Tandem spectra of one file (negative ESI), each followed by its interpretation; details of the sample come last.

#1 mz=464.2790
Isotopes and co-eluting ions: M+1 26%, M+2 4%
DOMINANT, over 70% at m/z 267.2330 [C17H31O2-].
MINOR, 10 to 30% at m/z 464.2778 [C22H43NO7P- (precursor)].
TRACE, up to 10% at m/z 78.9578 / 140.0106 / 196.0376 / 214.0480 / 228.2046 / 267.1643 / 268.2362 / 396.2240.
Lipid: LPE 17:1 (C22H44NO7P, [M-H]-). The chain is known only by its carbons and double bonds. Retention time: 9.0 min. Energy setting: 40.

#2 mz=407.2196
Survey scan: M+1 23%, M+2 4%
DOMINANT, over 70% at m/z 152.9949 [C3H6O5P-].
MAJOR, 30 to 70% at m/z 78.9578 [O3P-].
MINOR, 10 to 30% at m/z 407.2198 [C19H36O7P- (precursor)].
TRACE, up to 10% at m/z 96.9683 [H2O4P-] / 150.9792 / 152.9648 / 171.0052 / 221.8143 / 239.2009 / 253.2163.
[M-H]- of LPA 16:1, C19H37O7P. Retention time: 9.0 min. Energy setting: 40.

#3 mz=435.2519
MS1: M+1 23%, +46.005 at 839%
DOMINANT, over 70% at m/z 267.2328 [C17H31O2-].
MINOR, 10 to 30% at m/z 435.2524 [C21H40O7P- (precursor)].
TRACE, up to 10% at m/z 65.9062 / 74.8922 / 78.9579 [O3P-] / 110.9842 / 167.0109 [C4H8O5P-] / 185.0220 / 202.9937 / 268.2364 / 311.9795 / 377.8545.
[M-H]- of LPA 18:1, C21H41O7P. Retention time: 9.0 min. Energy setting: 40.

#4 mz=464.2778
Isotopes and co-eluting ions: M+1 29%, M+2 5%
DOMINANT, over 70% at m/z 267.2330 [C17H31O2-].
MAJOR, 30 to 70% at m/z 464.2779 [C22H43NO7P- (precursor)].
MINOR, 10 to 30% at m/z 78.9578 [O3P-].
TRACE, up to 10% at m/z 140.0107 / 196.0373 / 214.0483 / 218.8008 / 218.8253 / 267.1455 / 267.3017 / 268.2362.
LPE 17:1, C22H44NO7P, [M-H]-; lysophosphatidylethanolamine by its class-specific fragments. Retention time: 9.2 min. Energy setting: 40.

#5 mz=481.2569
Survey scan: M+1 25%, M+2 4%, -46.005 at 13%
DOMINANT, over 70% at m/z 253.2171 [C16H29O2-].
MAJOR, 30 to 70% at m/z 481.2567 [C22H42O9P- (precursor)].
MINOR, 10 to 30% at m/z 152.9948 [C3H6O5P-].
TRACE, up to 10% at m/z 78.9577 [O3P-] / 171.0056 / 219.1933 / 219.2202 / 227.0318 / 245.0430 / 254.2208.
Fragments are those of a lysophosphatidylglycerol. Mass fits LPG 16:1, C22H43O9P, as [M-H]-. The chain is known only by its carbons and double bonds. Retention time: 8.9 min. Energy setting: 40.

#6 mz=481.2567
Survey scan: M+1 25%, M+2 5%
DOMINANT, over 70% at m/z 253.2172 [C16H29O2-].
MAJOR, 30 to 70% at m/z 481.2569 [C22H42O9P- (precursor)].
MINOR, 10 to 30% at m/z 78.9578 [O3P-] / 152.9948 [C3H6O5P-].
TRACE, up to 10% at m/z 171.0060 / 220.8648 / 227.0323 / 254.2210.
Level 3: LPG 16:1 | C22H43O9P | [M-H]-. Double-bond position and branching are not determined. Retention time: 9.2 min. Energy setting: 40.

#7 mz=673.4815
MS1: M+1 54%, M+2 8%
DOMINANT, over 70% at m/z 267.2326 [C17H31O2-].
MAJOR, 30 to 70% at m/z 255.2326 [C16H31O2-].
MINOR, 10 to 30% at m/z 217.7862 / 673.4788 [C37H70O8P- (precursor)].
TRACE, up to 10% at m/z 63.9810 / 78.9578 [O3P-] / 110.9836 [CH4O4P-] / 158.8509 / 212.0963 / 217.8136 / 233.7999 / 255.2075 / 268.2352 / 423.2505.
Ion C37H70O8P-, likely [M-H]- of C37H71O8P; structure open. Likely class: Glycerophospholipids. Retention time: 9.1 min. Energy setting: 40.
Ranked candidates for C37H71O8P [M-H]-: 0.16 CCCCCCCC=CCCCCCCCC(=O)OC(COC(=O)CCCCCCCCCCCCCCC)COP(=O)(O)OC; 0.84 other

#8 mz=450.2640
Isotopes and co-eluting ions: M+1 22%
DOMINANT, over 70% at m/z 253.2171 [C16H29O2-].
MAJOR, 30 to 70% at m/z 450.2632 [C21H41NO7P- (precursor)].
MINOR, 10 to 30% at m/z 78.9578 [O3P-] / 218.1784.
TRACE, up to 10% at m/z 50.0289 / 74.0630 / 120.0402 / 140.0099 / 152.9949 / 196.0368 [C5H11NO5P-] / 218.2043 / 253.2486 / 254.2206.
Fragments are those of a lysophosphatidylethanolamine. Mass fits LPE 16:1, C21H42NO7P, as [M-H]-. Retention time: 9.2 min. Energy setting: 40.

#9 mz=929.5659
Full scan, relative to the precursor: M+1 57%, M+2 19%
DOMINANT, over 70% at m/z 267.2329 [C17H31O2-] / 464.2776.
MINOR, 10 to 30% at m/z 78.9578 [O3P-].
TRACE, up to 10% at m/z 112.9842 / 116.0673 / 140.0109 [C2H7NO4P-] / 152.9939 / 196.0371 / 214.0463 / 268.2371 / 464.1980 / 464.2227 / 465.2813.
Ion formula C44H87N2O14P2-; adduct and structure open. Likely class: Glycerophospholipids. Retention time: 9.2 min. Energy setting: 40.

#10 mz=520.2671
DOMINANT, over 70% at m/z 112.9844 / 152.9952 [C3H6O5P-] / 217.8002 / 227.2012 [C14H27O2-] / 520.2679 [C24H43NO9P- (precursor)].
MAJOR, 30 to 70% at m/z 78.9578 [O3P-] / 248.9602 / 267.2324 [C17H31O2-].
MINOR, 10 to 30% at m/z 268.2372 / 292.0594 [C10H15NO7P-] / 316.9452.
TRACE, up to 10% at m/z 96.9674 [H2O4P-] / 180.9722 / 255.0341.
Ion formula C24H43NO9P-; adduct and structure open. Another ion of the same compound would help confirm this. Retention time: 9.0 min. Energy setting: 40.

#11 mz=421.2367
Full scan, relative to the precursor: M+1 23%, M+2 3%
DOMINANT, over 70% at m/z 253.2173 [C16H29O2-].
MINOR, 10 to 30% at m/z 421.2357 [C20H38O7P- (precursor)].
TRACE, up to 10% at m/z 78.9578 / 110.9840 / 185.0214 / 253.1529 / 254.2205.
Ion C20H38O7P-, likely [M-H]- of C20H39O7P; structure open. Retention time: 9.2 min. Energy setting: 40.
Ranked candidates for C20H39O7P [M-H]-: 0.17 CCCCCCC=CCCCCCCCC(=O)OCC(O)COP(=O)(O)OC (in silico); 0.04 CCCCCCC=CCCCCCCCC(=O)OC(CO)COP(=O)(O)OC (in silico); 0.79 other

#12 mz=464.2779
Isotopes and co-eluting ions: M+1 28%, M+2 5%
DOMINANT, over 70% at m/z 267.2333 [C17H31O2-].
MINOR, 10 to 30% at m/z 464.2780 [C22H43NO7P- (precursor)].
TRACE, up to 10% at m/z 78.9578 / 140.0109 / 196.0373 / 214.0480 / 267.1630 / 268.2361.
[M-H]- of LPE 17:1, C22H44NO7P (rule-based lipid annotation). Retention time: 9.0 min. Energy setting: 40.

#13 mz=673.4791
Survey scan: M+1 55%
DOMINANT, over 70% at m/z 267.2329 [C17H31O2-].
MAJOR, 30 to 70% at m/z 255.2329 [C16H31O2-].
MINOR, 10 to 30% at m/z 673.4839 [C37H70O8P- (precursor)].
TRACE, up to 10% at m/z 68.0592 / 78.9578 [O3P-] / 97.0383 / 110.9840 [CH4O4P-] / 223.8231 / 250.0951 / 268.2361 / 310.3491 / 423.2511 [C20H40O7P-].
Ion C37H70O8P-, likely [M-H]- of C37H71O8P; structure open. Retention time: 9.2 min. Energy setting: 40.
Ranked candidates for C37H71O8P [M-H]-: 0.16 CCCCCCCC=CCCCCCCCC(=O)OC(COC(=O)CCCCCCCCCCCCCCC)COP(=O)(O)OC; 0.84 other

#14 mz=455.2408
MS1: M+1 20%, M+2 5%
DOMINANT, over 70% at m/z 227.2010 [C14H27O2-].
MAJOR, 30 to 70% at m/z 455.2411 [C20H40O9P- (precursor)].
MINOR, 10 to 30% at m/z 78.9577 [O3P-] / 152.9946 [C3H6O5P-].
TRACE, up to 10% at m/z 171.0050 / 211.8042 / 227.0322 / 227.2226 / 228.2030 / 290.9853 / 391.6515 / 423.2142 [C19H36O8P-].
[M-H]- of LPG 14:0, C20H41O9P (rule-based lipid annotation). The spectrum gives chain length, not branching or attachment site. Retention time: 8.9 min. Energy setting: 40.

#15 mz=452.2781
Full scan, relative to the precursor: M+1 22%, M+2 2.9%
DOMINANT, over 70% at m/z 255.2329 [C16H31O2-].
MINOR, 10 to 30% at m/z 452.2780 [C21H43NO7P- (precursor)].
TRACE, up to 10% at m/z 78.9579 / 112.9843 / 140.0103 / 214.0481 / 248.9601 / 255.2971 / 256.2371.
[M-H]- of LPE 16:0, C21H44NO7P (rule-based lipid annotation). Retention time: 9.2 min. Energy setting: 40.

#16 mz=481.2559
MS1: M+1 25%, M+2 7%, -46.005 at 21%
DOMINANT, over 70% at m/z 253.2172 [C16H29O2-].
MAJOR, 30 to 70% at m/z 481.2569 [C22H42O9P- (precursor)].
MINOR, 10 to 30% at m/z 152.9947 [C3H6O5P-].
TRACE, up to 10% at m/z 78.9578 [O3P-] / 171.0057 / 220.0238 / 227.0322 / 245.0435 / 254.2206 / 449.2329.
Level 3: LPG 16:1 | C22H43O9P | [M-H]-. The chain is known only by its carbons and double bonds. Retention time: 9.0 min. Energy setting: 40.

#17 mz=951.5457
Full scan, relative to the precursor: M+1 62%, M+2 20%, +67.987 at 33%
DOMINANT, over 70% at m/z 267.2328 [C17H31O2-] / 464.2777.
MINOR, 10 to 30% at m/z 78.9578 [O3P-].
TRACE, up to 10% at m/z 116.0676 / 140.0105 / 152.9949 / 196.0375 / 214.0486 / 217.8984 / 217.9242 / 268.2367 / 465.2784 / 951.5475 [C44H86N2NaO14P2- (precursor)].
Ion formula C44H86N2NaO14P2-; adduct and structure open. Another ion of the same compound would help confirm this. Retention time: 9.2 min. Energy setting: 40.

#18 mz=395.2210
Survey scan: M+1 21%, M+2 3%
DOMINANT, over 70% at m/z 227.2015 [C14H27O2-].
MINOR, 10 to 30% at m/z 395.2201 [C18H36O7P- (precursor)].
TRACE, up to 10% at m/z 78.9578 [O3P-] / 110.9841 [CH4O4P-] / 167.0106 [C4H8O5P-] / 185.0216 / 227.1331 / 227.2554 / 228.2049.
Ion C18H36O7P-, likely [M-H]- of C18H37O7P; structure open. Retention time: 9.1 min. Energy setting: 40.
Ranked candidates for C18H37O7P [M-H]-: 0.14 CCCCCCCCCCCCCC(=O)OCC(O)COP(=O)(O)OC (in silico); 0.05 (2-methoxy-3-phosphonooxypropyl) tetradecanoate, CCCCCCCCCCCCCC(=O)OCC(COP(=O)(O)O)OC; 0.04 CCCCCCCCCCCCCC(=O)OC(CO)COP(=O)(O)OC (in silico); 0.77 other

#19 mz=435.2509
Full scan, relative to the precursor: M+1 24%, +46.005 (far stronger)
DOMINANT, over 70% at m/z 267.2327 [C17H31O2-].
MINOR, 10 to 30% at m/z 217.7786 / 435.2569.
TRACE, up to 10% at m/z 78.9577 [O3P-] / 110.9841 / 167.0108 / 185.0207 / 217.8059 / 268.2367 / 386.1759.
[M-H]- of LPA 18:1, C21H41O7P. Retention time: 9.1 min. Energy setting: 40.

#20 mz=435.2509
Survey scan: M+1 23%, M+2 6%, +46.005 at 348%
DOMINANT, over 70% at m/z 267.2328 [C17H31O2-].
MINOR, 10 to 30% at m/z 217.9335 / 435.2543.
TRACE, up to 10% at m/z 78.9580 [O3P-] / 110.9841 [CH4O4P-] / 150.9218 / 167.0108 [C4H8O5P-] / 217.9603 / 268.2377 / 311.9754.
[M-H]- of LPA 18:1, C21H41O7P. Retention time: 9.0 min. Energy setting: 40.

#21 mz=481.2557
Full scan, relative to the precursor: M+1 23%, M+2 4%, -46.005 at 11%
DOMINANT, over 70% at m/z 253.2171 [C16H29O2-].
MAJOR, 30 to 70% at m/z 481.2568 [C22H42O9P- (precursor)].
MINOR, 10 to 30% at m/z 78.9578 [O3P-] / 152.9948 [C3H6O5P-].
TRACE, up to 10% at m/z 96.9684 / 171.0053 / 227.0322 / 245.0424 / 254.2200.
Fragments are those of a lysophosphatidylglycerol. Mass fits LPG 16:1, C22H43O9P, as [M-H]-. Retention time: 9.2 min. Energy setting: 40.

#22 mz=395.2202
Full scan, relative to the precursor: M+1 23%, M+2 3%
DOMINANT, over 70% at m/z 227.2014 [C14H27O2-].
MAJOR, 30 to 70% at m/z 395.2200 [C18H36O7P- (precursor)].
TRACE, up to 10% at m/z 78.9578 [O3P-] / 110.9841 [CH4O4P-] / 167.0105 [C4H8O5P-] / 185.0215 / 227.1474 / 227.2703 / 228.2052.
Ion C18H36O7P-, likely [M-H]- of C18H37O7P; structure open. Retention time: 9.1 min. Energy setting: 40.
Ranked candidates for C18H37O7P [M-H]-: 0.14 CCCCCCCCCCCCCC(=O)OCC(O)COP(=O)(O)OC (in silico); 0.05 (2-methoxy-3-phosphonooxypropyl) tetradecanoate, CCCCCCCCCCCCCC(=O)OCC(COP(=O)(O)O)OC; 0.04 CCCCCCCCCCCCCC(=O)OC(CO)COP(=O)(O)OC (in silico); 0.77 other

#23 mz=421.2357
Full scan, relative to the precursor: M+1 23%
DOMINANT, over 70% at m/z 253.2172 [C16H29O2-].
MINOR, 10 to 30% at m/z 78.9578 [O3P-] / 152.9948 [C3H6O5P-] / 421.2361 [C20H38O7P- (precursor)].
TRACE, up to 10% at m/z 110.9839 / 148.9559 / 167.0105 / 185.0211 / 205.9693 / 218.0768 / 218.1046 / 253.1855 / 253.2481 / 254.2202.
Ion C20H38O7P-, likely [M-H]- of C20H39O7P; structure open. Retention time: 9.1 min. Energy setting: 40.
Ranked candidates for C20H39O7P [M-H]-: 0.17 CCCCCCC=CCCCCCCCC(=O)OCC(O)COP(=O)(O)OC (in silico); 0.04 CCCCCCC=CCCCCCCCC(=O)OC(CO)COP(=O)(O)OC (in silico); 0.79 other

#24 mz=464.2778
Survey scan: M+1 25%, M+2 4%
DOMINANT, over 70% at m/z 267.2329 [C17H31O2-].
MINOR, 10 to 30% at m/z 464.2774 [C22H43NO7P- (precursor)].
TRACE, up to 10% at m/z 78.9578 [O3P-] / 140.0105 / 196.0381 / 214.0481 / 227.2009 / 228.2045 / 267.3032 / 268.2359 / 396.2240.
Level 3: LPE 17:1 | C22H44NO7P | [M-H]-. Double-bond position and branching are not determined. Retention time: 8.9 min. Energy setting: 40.

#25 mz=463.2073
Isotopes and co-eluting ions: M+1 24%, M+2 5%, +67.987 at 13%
DOMINANT, over 70% at m/z 227.2011 [C14H27O2-].
MAJOR, 30 to 70% at m/z 395.2198 [C18H36O7P-].
MINOR, 10 to 30% at m/z 267.2329 [C17H31O2-] / 295.2637.
TRACE, up to 10% at m/z 78.9578 [O3P-] / 110.9836 / 167.0103 / 185.0212 / 218.8048 / 228.2048 / 463.2074 [C19H37NaO9P- (precursor)].
Ion C19H37NaO9P-, likely [M-H+HCOONa]- of C18H37O7P; structure open. Another ion of the same compound would help confirm this. Retention time: 8.9 min. Energy setting: 40.

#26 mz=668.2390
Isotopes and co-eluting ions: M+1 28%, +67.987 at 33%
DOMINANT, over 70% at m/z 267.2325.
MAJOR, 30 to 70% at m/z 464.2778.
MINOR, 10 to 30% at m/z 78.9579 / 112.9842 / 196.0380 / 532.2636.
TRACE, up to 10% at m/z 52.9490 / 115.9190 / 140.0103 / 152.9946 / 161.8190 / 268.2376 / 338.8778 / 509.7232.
Not annotated. Retention time: 9.2 min. Energy setting: 40.

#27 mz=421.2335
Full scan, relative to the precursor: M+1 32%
DOMINANT, over 70% at m/z 152.9947 [C3H6O5P-] / 253.2172 [C16H29O2-].
MAJOR, 30 to 70% at m/z 78.9578 [O3P-] / 421.2354 [C20H38O7P- (precursor)].
TRACE, up to 10% at m/z 80.9639 / 96.9687 [H2O4P-] / 148.9573 / 185.0216 / 204.0017 / 242.1141 / 283.1475.
Ion C20H38O7P-, likely [M-H]- of C20H39O7P; structure open. Retention time: 9.1 min. Energy setting: 40.
Ranked candidates for C20H39O7P [M-H]-: 0.17 CCCCCCC=CCCCCCCCC(=O)OCC(O)COP(=O)(O)OC (in silico); 0.04 CCCCCCC=CCCCCCCCC(=O)OC(CO)COP(=O)(O)OC (in silico); 0.79 other

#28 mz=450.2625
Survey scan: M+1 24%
DOMINANT, over 70% at m/z 253.2170 [C16H29O2-].
MAJOR, 30 to 70% at m/z 450.2620 [C21H41NO7P- (precursor)].
MINOR, 10 to 30% at m/z 78.9578 [O3P-].
TRACE, up to 10% at m/z 50.0291 / 140.0104 / 152.9952 / 196.0373 / 214.0485 / 220.1107 / 254.2209.
lysophosphatidylethanolamine; LPE 16:1; C21H42NO7P; [M-H]-. The chain is known only by its carbons and double bonds. Retention time: 9.1 min. Energy setting: 40.

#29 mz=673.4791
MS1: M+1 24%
DOMINANT, over 70% at m/z 267.2329 [C17H31O2-].
MAJOR, 30 to 70% at m/z 255.2326 [C16H31O2-].
MINOR, 10 to 30% at m/z 217.9427 / 673.4795 [C37H70O8P- (precursor)].
TRACE, up to 10% at m/z 78.9578 [O3P-] / 110.9841 [CH4O4P-] / 172.0355 / 210.0576 / 268.2354 / 370.1203 / 387.9580 / 423.2506 / 479.9893 / 659.4115.
Ion C37H70O8P-, likely [M-H]- of C37H71O8P; structure open. Retention time: 9.0 min. Energy setting: 40.
Ranked candidates for C37H71O8P [M-H]-: 0.16 CCCCCCCC=CCCCCCCCC(=O)OC(COC(=O)CCCCCCCCCCCCCCC)COP(=O)(O)OC; 0.84 other

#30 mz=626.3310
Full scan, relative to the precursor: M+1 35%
DOMINANT, over 70% at m/z 267.2328 [C17H31O2-].
MAJOR, 30 to 70% at m/z 464.2783 [C22H43NO7P-] / 626.3318 [C28H53NO12P- (precursor)].
MINOR, 10 to 30% at m/z 78.9578 [O3P-] / 152.9949 [C3H6O5P-] / 196.0373 / 217.7657.
TRACE, up to 10% at m/z 139.0350 / 140.0107 [C2H7NO4P-] / 267.2654 [C18H35O-] / 268.2343 / 369.0182.
Ion C28H53NO12P-, likely [M-H]- of C28H54NO12P; structure open. Likely class: Glycerophospholipids. Retention time: 9.0 min. Energy setting: 40.

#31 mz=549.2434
DOMINANT, over 70% at m/z 253.2168 [C16H29O2-] / 267.2325 [C17H31O2-].
MAJOR, 30 to 70% at m/z 78.9579 [O3P-] / 130.9432 / 217.9196 / 217.9571 / 481.2581 / 549.2464 [C23H41F3O9P- (precursor)].
MINOR, 10 to 30% at m/z 61.9871 / 115.9194 / 152.9945 / 217.8578 / 217.8840 / 218.0173.
Ion formula C23H41F3O9P-; adduct and structure open. Another ion of the same compound would help confirm this. Retention time: 9.0 min. Energy setting: 40.

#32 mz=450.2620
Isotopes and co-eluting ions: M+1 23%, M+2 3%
DOMINANT, over 70% at m/z 253.2171 [C16H29O2-].
MAJOR, 30 to 70% at m/z 450.2624 [C21H41NO7P- (precursor)].
MINOR, 10 to 30% at m/z 78.9578 [O3P-].
TRACE, up to 10% at m/z 50.0289 / 140.0106 / 152.9951 / 196.0373 / 214.0479 / 220.1117 / 253.2809 / 254.2202.
[M-H]- of LPE 16:1, C21H42NO7P (rule-based lipid annotation). The chain is known only by its carbons and double bonds. Retention time: 8.9 min. Energy setting: 40.

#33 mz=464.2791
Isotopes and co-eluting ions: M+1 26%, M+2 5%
DOMINANT, over 70% at m/z 267.2330 [C17H31O2-].
MINOR, 10 to 30% at m/z 464.2777 [C22H43NO7P- (precursor)].
TRACE, up to 10% at m/z 78.9577 [O3P-] / 140.0103 / 196.0374 / 214.0476 / 228.2045 / 267.1646 / 268.2368 / 396.2220.
[M-H]- of LPE 17:1, C22H44NO7P (rule-based lipid annotation). Retention time: 9.1 min. Energy setting: 40.

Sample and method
Species: Edwardsiella tarda
Acquired on: Agilent 6470A
Preparation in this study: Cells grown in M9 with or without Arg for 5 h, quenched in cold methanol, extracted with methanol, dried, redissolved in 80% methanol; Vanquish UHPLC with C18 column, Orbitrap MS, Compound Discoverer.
Material: Bacterial cells
Treatment: exogenous L-arginine
Time: 5 h
Strain: ATCC 15947
Medium: M9 minimal medium
Dataset: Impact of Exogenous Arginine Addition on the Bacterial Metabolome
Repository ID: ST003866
